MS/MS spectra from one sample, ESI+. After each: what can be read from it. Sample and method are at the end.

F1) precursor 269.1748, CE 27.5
[53.039, 29];
[55.019, 36];
[55.055, 212] = C4H7+;
[57.034, 364] = C3H5O+;
[57.071, 51] = C4H9+;
[67.055, 771] = C5H7+;
[69.071, 331] = C5H9+;
[71.050, 66] = C4H7O+;
[79.055, 508] = C6H7+;
[81.071, 999] = C6H9+;
[83.050, 121] = C5H7O+;
[83.086, 213] = C6H11+;
[85.066, 64] = C5H9O+;
[91.055, 269] = C7H7+;
[93.070, 758] = C7H9+;
[95.050, 82] = C6H7O+;
[95.086, 290] = C7H11+;
[97.065, 172] = C6H9O+;
[99.081, 49] = C6H11O+;
[105.070, 96] = C8H9+;
[107.086, 404] = C8H11+;
[109.065, 38];
[109.101, 44] = C8H13+;
[111.081, 110] = C7H11O+;
[117.070, 119] = C9H9+;
[119.086, 33];
[121.101, 282] = C9H13+;
[123.117, 29];
[131.086, 104] = C10H11+;
[133.101, 72] = C10H13+;
[135.117, 119] = C10H15+;
[149.133, 551] = C11H17+;
[159.117, 238] = C12H15+;
[177.127, 119] = C12H17O+ (loss of C3H8O3);
[195.138, 140] = C12H19O2+ (loss of C3H6O2);
[269.174, 430] = precursor
Result: Composition C15H25O4+; not identified further.

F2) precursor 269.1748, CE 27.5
[53.039, 41] = C4H5+;
[55.019, 42] = C3H3O+;
[55.055, 227] = C4H7+;
[57.034, 286] = C3H5O+;
[57.071, 39];
[67.055, 756] = C5H7+;
[69.071, 245] = C5H9+;
[71.050, 66] = C4H7O+;
[79.055, 501] = C6H7+;
[81.071, 999] = C6H9+;
[83.050, 86] = C5H7O+;
[83.086, 197] = C6H11+;
[85.065, 47] = C5H9O+;
[91.055, 248] = C7H7+;
[93.070, 668] = C7H9+;
[95.050, 74] = C6H7O+;
[95.086, 200] = C7H11+;
[97.065, 150] = C6H9O+;
[99.081, 44] = C6H11O+;
[105.070, 115] = C8H9+;
[107.086, 310] = C8H11+;
[109.102, 54] = C8H13+;
[111.081, 91] = C7H11O+;
[117.070, 111] = C9H9+;
[121.101, 191] = C9H13+;
[131.086, 114] = C10H11+;
[133.102, 130] = C10H13+;
[135.117, 94] = C10H15+;
[149.133, 416] = C11H17+;
[151.039, 61];
[159.117, 219] = C12H15+;
[177.127, 117] = C12H17O+ (loss of C3H8O3);
[195.138, 130] = C12H19O2+ (loss of C3H6O2);
[213.091, 82];
[226.062, 77];
[269.175, 480] = precursor
Result: Composition C15H25O4+; not identified further.

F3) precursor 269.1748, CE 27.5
[53.039, 39];
[55.055, 249] = C4H7+;
[57.034, 233] = C3H5O+;
[65.039, 41] = C5H5+;
[67.055, 834] = C5H7+;
[69.071, 250] = C5H9+;
[71.050, 58] = C4H7O+;
[79.055, 468] = C6H7+;
[81.071, 999] = C6H9+;
[83.050, 100] = C5H7O+;
[83.086, 211] = C6H11+;
[85.065, 63] = C5H9O+;
[91.055, 397] = C7H7+;
[93.070, 737] = C7H9+;
[95.050, 110] = C6H7O+;
[95.086, 240] = C7H11+;
[97.065, 184] = C6H9O+;
[99.081, 63] = C6H11O+;
[105.070, 155] = C8H9+;
[107.086, 379] = C8H11+;
[109.065, 54] = C7H9O+;
[109.102, 56] = C8H13+;
[111.081, 99] = C7H11O+;
[117.070, 151] = C9H9+;
[119.086, 63] = C9H11+;
[121.101, 143] = C9H13+;
[131.086, 188] = C10H11+;
[133.101, 197] = C10H13+;
[135.081, 40] = C9H11O+;
[135.117, 144] = C10H15+;
[149.133, 389] = C11H17+;
[159.117, 287] = C12H15+;
[167.034, 93];
[177.128, 173] = C12H17O+ (loss of C3H8O3);
[195.138, 144] = C12H19O2+ (loss of C3H6O2);
[269.174, 445] = precursor
Result: Composition C15H25O4+; not identified further.

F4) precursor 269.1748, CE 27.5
[53.039, 39];
[55.019, 45] = C3H3O+;
[55.055, 251] = C4H7+;
[57.034, 344] = C3H5O+;
[57.071, 43] = C4H9+;
[67.055, 799] = C5H7+;
[69.071, 317] = C5H9+;
[71.050, 71] = C4H7O+;
[79.055, 506] = C6H7+;
[81.071, 999] = C6H9+;
[83.050, 174] = C5H7O+;
[83.086, 172] = C6H11+;
[85.066, 56] = C5H9O+;
[91.055, 310] = C7H7+;
[93.070, 746] = C7H9+;
[95.050, 97] = C6H7O+;
[95.086, 286] = C7H11+;
[97.065, 164] = C6H9O+;
[105.070, 112] = C8H9+;
[107.086, 422] = C8H11+;
[109.065, 37];
[109.101, 48] = C8H13+;
[111.081, 93] = C7H11O+;
[117.070, 114] = C9H9+;
[119.086, 49] = C9H11+;
[121.101, 193] = C9H13+;
[131.086, 146] = C10H11+;
[133.101, 145] = C10H13+;
[135.117, 134] = C10H15+;
[149.133, 410] = C11H17+;
[159.117, 216] = C12H15+;
[177.128, 89] = C12H17O+ (loss of C3H8O3);
[195.138, 132] = C12H19O2+ (loss of C3H6O2);
[199.075, 83];
[227.070, 96];
[269.175, 489] = precursor
Result: Composition C15H25O4+; not identified further.

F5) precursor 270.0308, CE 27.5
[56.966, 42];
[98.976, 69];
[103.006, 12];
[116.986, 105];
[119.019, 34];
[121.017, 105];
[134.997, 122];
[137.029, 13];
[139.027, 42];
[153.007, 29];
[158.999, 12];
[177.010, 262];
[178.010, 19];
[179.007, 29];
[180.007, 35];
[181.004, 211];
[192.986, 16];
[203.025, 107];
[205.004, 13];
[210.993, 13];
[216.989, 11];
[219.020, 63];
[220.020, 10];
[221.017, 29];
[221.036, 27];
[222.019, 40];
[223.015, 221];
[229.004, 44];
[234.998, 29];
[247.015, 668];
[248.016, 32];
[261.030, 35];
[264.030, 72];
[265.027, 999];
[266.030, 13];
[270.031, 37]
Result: No annotation.

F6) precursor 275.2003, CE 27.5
[55.019, 143] = C3H3O+;
[55.055, 162] = C4H7+;
[67.055, 252] = C5H7+;
[69.071, 154] = C5H9+;
[79.055, 247] = C6H7+;
[81.071, 410] = C6H9+;
[83.050, 33];
[83.086, 62] = C6H11+;
[91.055, 586] = C7H7+;
[93.070, 228] = C7H9+;
[95.050, 59] = C6H7O+;
[95.086, 164] = C7H11+;
[97.065, 194] = C6H9O+;
[97.102, 33];
[105.070, 999] = C8H9+;
[107.049, 73] = C7H7O+;
[107.086, 127] = C8H11+;
[109.065, 32];
[109.101, 57] = C8H13+;
[117.070, 135] = C9H9+;
[119.086, 431] = C9H11+;
[121.101, 66] = C9H13+;
[131.086, 190] = C10H11+;
[133.101, 551] = C10H13+;
[135.117, 45] = C10H15+;
[137.096, 31];
[145.101, 159] = C11H13+;
[147.117, 219] = C11H15+;
[149.096, 45] = C10H13O+;
[159.117, 81] = C12H15+;
[161.132, 41] = C12H17+;
[163.112, 30];
[173.133, 32];
[247.206, 37];
[257.190, 62] = C18H25O+ (loss of H2O);
[275.200, 850] = precursor
Result: Composition C18H27O2+; not identified further. Likely class: Fatty Acyls.

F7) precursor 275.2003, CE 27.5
[55.019, 78] = C3H3O+;
[55.055, 125] = C4H7+;
[67.055, 212] = C5H7+;
[69.071, 112] = C5H9+;
[79.055, 208] = C6H7+;
[81.071, 250] = C6H9+;
[91.055, 366] = C7H7+;
[93.070, 211] = C7H9+;
[95.050, 56] = C6H7O+;
[95.086, 151] = C7H11+;
[97.065, 87] = C6H9O+;
[105.070, 498] = C8H9+;
[107.049, 70] = C7H7O+;
[107.086, 138] = C8H11+;
[109.065, 50] = C7H9O+;
[109.102, 68] = C8H13+;
[117.070, 104] = C9H9+;
[119.086, 327] = C9H11+;
[121.065, 61] = C8H9O+;
[121.101, 117] = C9H13+;
[131.086, 162] = C10H11+;
[133.101, 389] = C10H13+;
[135.080, 59] = C9H11O+;
[135.117, 67] = C10H15+;
[137.096, 51] = C9H13O+;
[145.101, 103] = C11H13+;
[147.117, 158] = C11H15+;
[149.096, 85] = C10H13O+;
[159.117, 89] = C12H15+;
[161.133, 55] = C12H17+;
[163.112, 69] = C11H15O+;
[173.133, 59] = C13H17+;
[239.180, 57] = C18H23+ (loss of 2 H2O);
[247.206, 52] = C17H27O+ (loss of CO);
[257.190, 100] = C18H25O+ (loss of H2O);
[275.201, 999] = precursor
Result: Composition C18H27O2+; not identified further. Likely class: Fatty Acyls.

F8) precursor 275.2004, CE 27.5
[55.055, 153] = C4H7+;
[57.034, 55] = C3H5O+;
[67.055, 224] = C5H7+;
[69.071, 116] = C5H9+;
[70.086, 56];
[79.055, 240] = C6H7+;
[81.071, 313] = C6H9+;
[83.086, 63] = C6H11+;
[91.055, 376] = C7H7+;
[93.070, 239] = C7H9+;
[95.050, 57] = C6H7O+;
[95.086, 143] = C7H11+;
[105.070, 492] = C8H9+;
[107.049, 59] = C7H7O+;
[107.086, 187] = C8H11+;
[109.065, 77] = C7H9O+;
[109.102, 81] = C8H13+;
[117.070, 123] = C9H9+;
[119.086, 385] = C9H11+;
[121.101, 119] = C9H13+;
[123.081, 65] = C8H11O+;
[131.086, 168] = C10H11+;
[133.101, 373] = C10H13+;
[135.080, 71] = C9H11O+;
[135.117, 61] = C10H15+;
[137.096, 48] = C9H13O+;
[145.101, 143] = C11H13+;
[147.117, 214] = C11H15+;
[149.096, 54] = C10H13O+;
[159.117, 113] = C12H15+;
[161.133, 63] = C12H17+;
[163.111, 44] = C11H15O+;
[173.133, 108] = C13H17+;
[239.179, 65];
[257.190, 130] = C18H25O+ (loss of H2O);
[275.200, 999] = precursor
Result: Composition C18H27O2+; not identified further. Likely class: Fatty Acyls.

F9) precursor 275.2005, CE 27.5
[55.019, 42] = C3H3O+;
[55.055, 110] = C4H7+;
[57.034, 77] = C3H5O+;
[67.055, 180] = C5H7+;
[69.071, 95] = C5H9+;
[79.055, 171] = C6H7+;
[81.071, 211] = C6H9+;
[83.086, 46] = C6H11+;
[91.055, 351] = C7H7+;
[93.070, 198] = C7H9+;
[95.086, 128] = C7H11+;
[97.065, 45] = C6H9O+;
[105.070, 457] = C8H9+;
[107.049, 57] = C7H7O+;
[107.086, 132] = C8H11+;
[109.102, 51] = C8H13+;
[117.070, 113] = C9H9+;
[119.086, 313] = C9H11+;
[121.065, 47] = C8H9O+;
[121.101, 72] = C9H13+;
[131.086, 156] = C10H11+;
[133.101, 271] = C10H13+;
[143.085, 44] = C11H11+;
[145.101, 139] = C11H13+;
[147.117, 241] = C11H15+;
[149.096, 98] = C10H13O+;
[159.117, 112] = C12H15+;
[161.132, 60] = C12H17+;
[163.112, 43] = C11H15O+;
[173.132, 50] = C13H17+;
[185.132, 115] = C14H17+ (loss of C4H10O2);
[203.143, 59] = C14H19O+ (loss of C4H8O);
[219.174, 44] = C15H23O+ (loss of C3H4O);
[239.180, 46] = C18H23+ (loss of 2 H2O);
[257.190, 131] = C18H25O+ (loss of H2O);
[275.201, 999] = precursor
Result: Composition C18H27O2+; not identified further. Likely class: Fatty Acyls.

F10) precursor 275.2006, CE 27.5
[55.019, 62] = C3H3O+;
[55.055, 224] = C4H7+;
[67.055, 256] = C5H7+;
[69.071, 92] = C5H9+;
[79.055, 348] = C6H7+;
[81.071, 197] = C6H9+;
[83.086, 58] = C6H11+;
[91.055, 400] = C7H7+;
[93.071, 257] = C7H9+;
[95.050, 56] = C6H7O+;
[95.086, 126] = C7H11+;
[97.065, 60] = C6H9O+;
[97.102, 34] = C7H13+;
[105.070, 492] = C8H9+;
[107.050, 176] = C7H7O+;
[107.086, 258] = C8H11+;
[109.102, 127] = C8H13+;
[117.070, 129] = C9H9+;
[119.086, 335] = C9H11+;
[121.101, 94] = C9H13+;
[125.096, 32] = C8H13O+;
[131.086, 149] = C10H11+;
[133.101, 297] = C10H13+;
[135.081, 57] = C9H11O+;
[135.117, 37] = C10H15+;
[145.101, 136] = C11H13+;
[147.117, 194] = C11H15+;
[149.096, 358] = C10H13O+;
[159.117, 95] = C12H15+;
[161.133, 69] = C12H17+;
[163.112, 40] = C11H15O+;
[173.133, 65] = C13H17+;
[229.195, 59] = C17H25+ (loss of CH2O2);
[239.179, 41] = C18H23+ (loss of 2 H2O);
[257.190, 166] = C18H25O+ (loss of H2O);
[275.201, 999] = precursor
Result: Composition C18H27O2+; not identified further. Likely class: Fatty Acyls.

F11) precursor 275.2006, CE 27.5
[55.055, 118] = C4H7+;
[67.055, 175] = C5H7+;
[69.071, 109] = C5H9+;
[79.055, 204] = C6H7+;
[81.071, 267] = C6H9+;
[83.050, 39] = C5H7O+;
[83.086, 42] = C6H11+;
[91.055, 410] = C7H7+;
[93.070, 211] = C7H9+;
[95.050, 43] = C6H7O+;
[95.086, 135] = C7H11+;
[105.070, 491] = C8H9+;
[107.049, 62] = C7H7O+;
[107.086, 167] = C8H11+;
[109.065, 73] = C7H9O+;
[109.102, 47] = C8H13+;
[117.070, 77] = C9H9+;
[119.086, 318] = C9H11+;
[121.065, 34] = C8H9O+;
[121.101, 94] = C9H13+;
[123.081, 52] = C8H11O+;
[131.086, 133] = C10H11+;
[133.101, 399] = C10H13+;
[135.081, 84] = C9H11O+;
[135.117, 54] = C10H15+;
[145.101, 119] = C11H13+;
[147.117, 179] = C11H15+;
[149.096, 77] = C10H13O+;
[159.117, 78] = C12H15+;
[161.133, 62] = C12H17+;
[163.112, 36] = C11H15O+;
[171.117, 34] = C13H15+;
[173.133, 45] = C13H17+;
[239.180, 62] = C18H23+ (loss of 2 H2O);
[257.190, 94] = C18H25O+ (loss of H2O);
[275.201, 999] = precursor
Result: Composition C18H27O2+; not identified further. Likely class: Fatty Acyls.

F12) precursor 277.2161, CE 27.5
[53.039, 37];
[55.055, 193] = C4H7+;
[57.071, 61] = C4H9+;
[67.055, 327] = C5H7+;
[69.071, 169] = C5H9+;
[71.050, 34];
[79.055, 767] = C6H7+;
[81.071, 383] = C6H9+;
[83.050, 34];
[83.086, 59] = C6H11+;
[91.055, 291] = C7H7+;
[93.070, 999] = C7H9+;
[95.050, 107] = C6H7O+;
[95.086, 282] = C7H11+;
[97.102, 31];
[105.070, 164] = C8H9+;
[107.086, 511] = C8H11+;
[109.065, 38];
[109.102, 129] = C8H13+;
[117.070, 40] = C9H9+;
[119.086, 121] = C9H11+;
[121.101, 457] = C9H13+;
[123.117, 40] = C9H15+;
[131.085, 32];
[133.101, 110] = C10H13+;
[135.117, 524] = C10H15+;
[145.102, 36];
[147.117, 93] = C11H15+;
[149.133, 223] = C11H17+;
[161.133, 39];
[163.148, 32];
[171.117, 33];
[221.154, 33];
[235.169, 78] = C15H23O2+ (loss of C3H6);
[259.205, 39];
[277.216, 676] = precursor
Result: Composition C18H29O2+; not identified further. Likely class: Fatty Acyls.

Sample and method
Study organism: Wisteria sinensis
Instrument: Q Exactive
Title: Reference metabolome of Wisteria sinensis, several tissues, redundant spectra removed
